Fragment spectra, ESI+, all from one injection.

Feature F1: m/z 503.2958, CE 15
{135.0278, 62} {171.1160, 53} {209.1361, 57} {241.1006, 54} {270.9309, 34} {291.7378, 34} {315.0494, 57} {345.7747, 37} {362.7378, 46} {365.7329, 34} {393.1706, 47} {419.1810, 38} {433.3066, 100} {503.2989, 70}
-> No annotation. Retention time: 367 s.

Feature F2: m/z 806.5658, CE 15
{86.0966, 10}(C5H12N+) {124.9992, 4}(C2H6O4P+) {167.0274, 3} {184.0737, 100}(C5H15NO4P+) {185.0757, 6} {781.9238, 8} {806.5645, 23}(C46H81NO8P+ (precursor))
-> PC 38:6, C46H80NO8P, [M+H]+; phosphatidylcholine by its class-specific fragments. Retention time: 381 s.

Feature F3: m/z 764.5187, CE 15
{93.0699, 4}(C7H9+) {119.0862, 5}(C9H11+) {184.0742, 3} {314.2766, 3} {339.2890, 7}(C21H39O3+) {340.2937, 5} {622.5010, 4} {623.5020, 100} {624.4996, 31} {624.5115, 25}(C37H71NO4P+) {625.4973, 7}(C37H70O5P+) {625.5144, 28} {626.5201, 9} {626.5382, 4}
-> Level 3: PE 38:6 | C43H74NO8P | [M+H]+. Sum composition; the individual chains are not resolved. Retention time: 383 s.

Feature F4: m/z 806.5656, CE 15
{86.0963, 10}(C5H12N+) {124.9996, 7}(C2H6O4P+) {184.0732, 100}(C5H15NO4P+) {185.0755, 6} {806.5663, 29}(C46H81NO8P+ (precursor))
-> phosphatidylcholine; PC 38:6; C46H80NO8P; [M+H]+. Only the total of carbons and double bonds is known. Retention time: 390 s.

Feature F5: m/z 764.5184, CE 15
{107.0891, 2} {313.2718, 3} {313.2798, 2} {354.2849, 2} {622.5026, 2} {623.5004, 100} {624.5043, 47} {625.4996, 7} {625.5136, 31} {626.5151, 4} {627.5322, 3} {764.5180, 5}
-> phosphatidylethanolamine; PE 38:6; C43H74NO8P; [M+H]+. Retention time: 400 s.

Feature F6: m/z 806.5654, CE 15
{86.0964, 8}(C5H12N+) {125.0011, 5} {184.0734, 100}(C5H15NO4P+) {185.0788, 6} {806.5636, 20}(C46H81NO8P+ (precursor))
-> Lipid: PC 38:6 (C46H80NO8P, [M+H]+). Retention time: 408 s.

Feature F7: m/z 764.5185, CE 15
{105.0705, 3} {164.0112, 2} {313.2746, 4}(C19H37O3+) {339.2905, 5}(C21H39O3+) {341.3036, 5}(C21H41O3+) {354.2831, 2} {603.5224, 3} {623.5015, 100} {624.4976, 22} {624.5084, 27} {625.5128, 30} {626.5183, 7} {723.4935, 3} {764.5263, 5}(C43H75NO8P+ (precursor))
-> Fragments are those of a phosphatidylethanolamine. Mass fits PE 38:6, C43H74NO8P, as [M+H]+. Only the total of carbons and double bonds is known. Retention time: 409 s.

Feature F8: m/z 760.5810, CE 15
{86.0971, 9}(C5H12N+) {104.1048, 3} {125.0013, 7} {176.0152, 2} {184.0731, 100}(C5H15NO4P+) {185.0760, 11} {367.1871, 3} {621.4835, 9}(C34H70O7P+) {622.4893, 5} {623.4868, 3} {623.4990, 14}(C34H72O7P+) {760.5839, 17}(C42H83NO8P+ (precursor))
-> Lipid: PC 34:1 (C42H82NO8P, [M+H]+). Sum composition; the individual chains are not resolved. Retention time: 412 s.

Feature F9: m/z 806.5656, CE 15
{86.0962, 8}(C5H12N+) {125.0000, 5}(C2H6O4P+) {184.0731, 100}(C5H15NO4P+) {185.0758, 6} {806.5623, 20}(C46H81NO8P+ (precursor))
-> Level 3: PC 38:6 | C46H80NO8P | [M+H]+. Sum composition; the individual chains are not resolved. Retention time: 415 s.

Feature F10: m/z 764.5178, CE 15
{91.0538, 3} {119.0855, 3} {145.1009, 4} {313.2731, 5}(C19H37O3+) {339.2884, 9}(C21H39O3+) {354.2779, 4} {622.4872, 5} {623.4995, 100} {624.5029, 60} {625.5150, 30} {626.5223, 13} {627.5284, 4} {764.5176, 4}(C43H75NO8P+ (precursor)) {764.5291, 3}(C43H75NO8P+ (precursor))
-> Lipid: PE 38:6 (C43H74NO8P, [M+H]+). Retention time: 417 s.

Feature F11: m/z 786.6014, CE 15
{86.0961, 8}(C5H12N+) {124.9986, 4} {184.0730, 100}(C5H15NO4P+) {624.5073, 4} {645.4786, 7} {646.4712, 3} {646.4899, 4} {647.4922, 7} {647.5048, 4} {648.4972, 3} {649.5198, 7} {743.4604, 3} {744.4625, 5} {786.6035, 12}(C44H85NO8P+ (precursor))
-> The ion is C44H85NO8P+. Class: Glycerophospholipids. Retention time: 421 s.

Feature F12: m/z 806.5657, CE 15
{86.0966, 12}(C5H12N+) {124.9997, 10}(C2H6O4P+) {184.0727, 100}(C5H15NO4P+) {185.0756, 6} {806.5647, 26}(C46H81NO8P+ (precursor))
-> Lipid: PC 38:6 (C46H80NO8P, [M+H]+). Retention time: 423 s.

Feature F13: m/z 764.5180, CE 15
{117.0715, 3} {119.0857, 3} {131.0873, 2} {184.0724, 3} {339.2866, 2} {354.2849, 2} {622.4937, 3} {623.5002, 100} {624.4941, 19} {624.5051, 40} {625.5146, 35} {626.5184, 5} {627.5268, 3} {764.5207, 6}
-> [M+H]+ of PE 38:6, C43H74NO8P (rule-based lipid annotation). Retention time: 424 s.

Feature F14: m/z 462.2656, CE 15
{105.0692, 28}(C8H9+) {126.0225, 82}(C2H8NO3S+) {133.1001, 23} {157.1007, 26}(C12H13+) {169.1011, 23}(C13H13+) {199.1471, 41}(C15H19+) {208.0641, 29}(C7H14NO4S+) {209.1320, 41}(C16H17+) {213.1638, 33}(C16H21+) {227.1433, 34}(C16H19O+) {319.2415, 52}(C24H31+) {337.2518, 87}(C24H33O+) {338.2542, 45} {462.2660, 100}(C26H40NO4S+ (precursor))
-> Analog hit: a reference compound | CC(CCC(=O)NCCS(=O)(=O)O)C1CCC2C3CCC4CCCCC4(C)C3CC(O)C12C | [M+H-H2O]+ | delta -4.0313 | -H4. Ion formula C26H40NO4S+. Treat the relationship as a lead only. Retention time: 428 s.

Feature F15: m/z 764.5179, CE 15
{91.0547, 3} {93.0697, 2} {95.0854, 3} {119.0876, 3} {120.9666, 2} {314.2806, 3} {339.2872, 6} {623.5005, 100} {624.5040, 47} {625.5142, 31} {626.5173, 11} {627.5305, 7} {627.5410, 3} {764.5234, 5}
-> PE 38:6, C43H74NO8P, [M+H]+; phosphatidylethanolamine by its class-specific fragments. Retention time: 433 s.

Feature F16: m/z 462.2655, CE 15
{105.0702, 34}(C8H9+) {107.0855, 23}(C8H11+) {126.0219, 68}(C2H8NO3S+) {131.0872, 25} {145.1007, 25}(C11H13+) {159.1168, 23}(C12H15+) {171.1158, 22} {185.1310, 26} {209.1333, 46}(C16H17+) {227.1414, 26} {227.1802, 26}(C17H23+) {319.2407, 53}(C24H31+) {337.2511, 85}(C24H33O+) {462.2639, 100}(C26H40NO4S+ (precursor))
-> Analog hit: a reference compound | CC(CCC(=O)NCCS(=O)(=O)O)C1CCC2C3CCC4CCCCC4(C)C3CC(O)C12C | [M+H-H2O]+ | delta -4.0313 | -H4. That gives C26H40NO4S+. Treat the relationship as a lead only. Retention time: 434 s.

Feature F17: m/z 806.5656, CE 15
{86.0965, 11}(C5H12N+) {124.9996, 6}(C2H6O4P+) {184.0732, 100}(C5H15NO4P+) {185.0767, 3} {625.5163, 3} {806.5654, 25}(C46H81NO8P+ (precursor))
-> Lipid: PC 38:6 (C46H80NO8P, [M+H]+). Retention time: 438 s.

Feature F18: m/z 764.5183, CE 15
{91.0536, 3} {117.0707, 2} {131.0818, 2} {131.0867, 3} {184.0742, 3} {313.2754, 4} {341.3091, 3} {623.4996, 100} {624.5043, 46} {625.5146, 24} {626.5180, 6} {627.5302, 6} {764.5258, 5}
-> Lipid: PE 38:6 (C43H74NO8P, [M+H]+). Retention time: 444 s.

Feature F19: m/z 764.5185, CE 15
{97.1024, 3} {131.0871, 6} {184.0753, 3} {313.2745, 4}(C19H37O3+) {339.2854, 4} {341.3004, 3} {623.5014, 100} {624.5053, 56} {625.5055, 9} {625.5183, 17}(C41H69O4+) {626.5097, 4} {626.5233, 10} {627.5313, 7}(C41H71O4+) {764.5123, 5}
-> PE 38:6, C43H74NO8P, [M+H]+; phosphatidylethanolamine by its class-specific fragments. Retention time: 452 s.

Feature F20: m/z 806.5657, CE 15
{86.0963, 8}(C5H12N+) {125.0002, 7}(C2H6O4P+) {184.0732, 100}(C5H15NO4P+) {185.0778, 8} {806.5650, 24}(C46H81NO8P+ (precursor))
-> Level 3: PC 38:6 | C46H80NO8P | [M+H]+. Retention time: 453 s.

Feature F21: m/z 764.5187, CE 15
{91.0546, 2} {121.0997, 2} {129.0693, 3} {184.0739, 3} {313.2689, 3} {339.2873, 4} {623.4999, 100} {624.5029, 36} {625.5034, 12} {625.5190, 12}(C41H69O4+) {626.5123, 5} {626.5251, 7} {627.5256, 4} {764.5184, 6}(C43H75NO8P+ (precursor))
-> [M+H]+ of PE 38:6, C43H74NO8P (rule-based lipid annotation). Retention time: 461 s.

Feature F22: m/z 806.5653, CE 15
{86.0962, 8}(C5H12N+) {99.1351, 2} {124.9996, 7}(C2H6O4P+) {184.0733, 100}(C5H15NO4P+) {185.0767, 7} {625.5117, 2} {806.5656, 17}(C46H81NO8P+ (precursor))
-> phosphatidylcholine; PC 38:6; C46H80NO8P; [M+H]+. Retention time: 462 s.

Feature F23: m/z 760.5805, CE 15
{86.0970, 10}(C5H12N+) {125.0006, 5}(C2H6O4P+) {184.0730, 100}(C5H15NO4P+) {185.0732, 4} {186.0771, 3} {621.4802, 3} {621.4941, 3} {623.4991, 12}(C34H72O7P+) {760.5800, 18}(C42H83NO8P+ (precursor))
-> Lipid: PC 34:1 (C42H82NO8P, [M+H]+). Retention time: 467 s.

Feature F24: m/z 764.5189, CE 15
{81.0691, 4}(C6H9+) {91.0524, 3} {95.0867, 3} {184.0708, 3} {282.2798, 4} {313.2677, 6} {341.3046, 4} {623.4978, 100} {623.5094, 31} {624.5045, 55} {625.5103, 27} {626.5178, 6}(C40H68NO4+) {627.5307, 9} {764.5155, 6}(C43H75NO8P+ (precursor))
-> Level 3: PE 38:6 | C43H74NO8P | [M+H]+. Retention time: 469 s.

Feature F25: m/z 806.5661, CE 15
{86.0962, 10}(C5H12N+) {125.0004, 7}(C2H6O4P+) {184.0732, 100}(C5H15NO4P+) {185.0762, 5} {806.5674, 18}(C46H81NO8P+ (precursor))
-> [M+H]+ of PC 38:6, C46H80NO8P (rule-based lipid annotation). Retention time: 470 s.

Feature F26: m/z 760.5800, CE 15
{86.0963, 10}(C5H12N+) {125.0003, 7}(C2H6O4P+) {184.0731, 100}(C5H15NO4P+) {185.0761, 7} {621.4882, 4}(C34H70O7P+) {623.5006, 10} {760.5831, 15}(C42H83NO8P+ (precursor))
-> Level 3: PC 34:1 | C42H82NO8P | [M+H]+. Retention time: 475 s.

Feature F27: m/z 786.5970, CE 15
{86.0965, 10}(C5H12N+) {124.9995, 5}(C2H6O4P+) {184.0729, 100}(C5H15NO4P+) {185.0759, 5} {186.0780, 2} {645.4821, 6}(C36H70O7P+) {646.4838, 4}(C35H69NO7P+) {647.4922, 5} {649.5126, 4} {743.4583, 3} {786.6041, 11}(C44H85NO8P+ (precursor))
-> The ion is C44H85NO8P+. Class: Glycerophospholipids. Retention time: 476 s.

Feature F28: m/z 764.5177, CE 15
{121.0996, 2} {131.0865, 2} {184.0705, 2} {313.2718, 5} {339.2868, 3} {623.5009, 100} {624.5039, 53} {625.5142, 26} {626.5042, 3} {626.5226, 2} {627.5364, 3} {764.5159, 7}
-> [M+H]+ of PE 38:6, C43H74NO8P (rule-based lipid annotation). Retention time: 478 s.

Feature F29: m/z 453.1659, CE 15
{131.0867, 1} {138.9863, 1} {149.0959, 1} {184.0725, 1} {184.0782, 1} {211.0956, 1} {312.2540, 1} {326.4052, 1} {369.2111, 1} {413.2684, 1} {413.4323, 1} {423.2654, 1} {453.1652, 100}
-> Unassigned. Retention time: 486 s.

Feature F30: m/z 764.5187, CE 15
{133.1024, 3} {145.1021, 3} {184.0722, 3} {313.2696, 4} {341.3033, 5}(C21H41O3+) {354.2798, 4}(C24H36NO+) {623.5002, 100} {624.5021, 42} {625.5104, 22} {626.5134, 3} {764.5168, 3}(C43H75NO8P+ (precursor))
-> [M+H]+ of PE 38:6, C43H74NO8P (rule-based lipid annotation). Retention time: 491 s.

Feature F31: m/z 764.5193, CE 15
{131.0877, 3} {184.0730, 4} {313.2746, 5}(C19H37O3+) {354.2781, 2} {623.5009, 100} {624.5049, 48} {625.5094, 18} {626.5216, 4} {764.5195, 5}(C43H75NO8P+ (precursor))
-> Level 3: PE 38:6 | C43H74NO8P | [M+H]+. Retention time: 508 s.

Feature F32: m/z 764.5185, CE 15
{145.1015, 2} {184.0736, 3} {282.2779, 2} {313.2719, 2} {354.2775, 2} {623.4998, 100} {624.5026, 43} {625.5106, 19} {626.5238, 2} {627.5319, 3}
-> PE 38:6, C43H74NO8P, [M+H]+; phosphatidylethanolamine by its class-specific fragments. Retention time: 517 s.

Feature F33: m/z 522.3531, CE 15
{86.0965, 12}(C5H12N+) {104.1070, 20}(C5H14NO+) {124.9999, 13}(C2H6O4P+) {166.0630, 3} {184.0733, 100}(C5H15NO4P+) {185.0762, 5} {339.2885, 3} {504.3420, 11}(C26H51NO6P+ loss of H2O) {505.3466, 3} {522.3528, 35}(C26H53NO7P+ (precursor))
-> LPC 18:1, C26H52NO7P, [M+H]+; lysophosphatidylcholine by its class-specific fragments. Retention time: 545 s.

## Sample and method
Acquired on: Waters SYNAPT G2-S
